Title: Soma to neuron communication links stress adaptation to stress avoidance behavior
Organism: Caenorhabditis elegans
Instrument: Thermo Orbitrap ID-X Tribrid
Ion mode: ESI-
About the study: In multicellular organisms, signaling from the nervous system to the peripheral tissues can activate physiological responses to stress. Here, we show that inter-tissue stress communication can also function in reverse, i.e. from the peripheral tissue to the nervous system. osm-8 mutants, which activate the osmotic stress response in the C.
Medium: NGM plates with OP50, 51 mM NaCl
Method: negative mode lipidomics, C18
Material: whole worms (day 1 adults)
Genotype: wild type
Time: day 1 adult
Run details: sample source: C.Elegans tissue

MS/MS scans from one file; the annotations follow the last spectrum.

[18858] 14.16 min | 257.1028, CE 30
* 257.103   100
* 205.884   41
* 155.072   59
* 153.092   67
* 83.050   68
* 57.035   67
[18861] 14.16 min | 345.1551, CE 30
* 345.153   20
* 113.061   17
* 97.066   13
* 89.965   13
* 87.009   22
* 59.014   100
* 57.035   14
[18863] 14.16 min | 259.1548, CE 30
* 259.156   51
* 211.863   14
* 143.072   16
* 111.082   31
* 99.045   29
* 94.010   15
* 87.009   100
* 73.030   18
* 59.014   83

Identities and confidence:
18858 (257.1028): Ion formula C12H17O6-; adduct and structure open. Confidence 0.97.
Candidates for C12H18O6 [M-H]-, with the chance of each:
oxiran-2-ylmethyl 7-(oxiran-2-yloxy)-6-oxoheptanoate, O=C(CCCCC(=O)OCC1CO1)COC1CO1, p=0.18
2,7-diacetyloctanedioic acid, CC(=O)C(CCCCC(C(C)=O)C(=O)O)C(=O)O, p=0.12
3-acetyloxy-4-hydroxy-6-oxodec-4-enoic acid, CCCCC(=O)C=C(O)C(CC(=O)O)OC(C)=O, p=0.06
other, p=0.64
Annotated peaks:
57.035 C3H5O-
83.050 C5H7O-
153.092 C9H13O2-
155.072 C8H11O3-
257.103 C12H17O6- (precursor)
18861 (345.1551): Ion formula C16H25O8-; adduct and structure open.
Annotated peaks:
57.035 C3H5O-
59.014 C2H3O2-
87.009 C3H3O3-
97.066 C6H9O-
113.061 C6H9O2-
345.153 C16H25O8- (precursor)
18863 (259.1548): Ion formula C13H23O5-; adduct and structure open.
Annotated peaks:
59.014 C2H3O2-
73.030 C3H5O2-
87.009 C3H3O3-
99.045 C5H7O2-
111.082 C7H11O-
143.072 C7H11O3-
259.156 C13H23O5- (precursor)
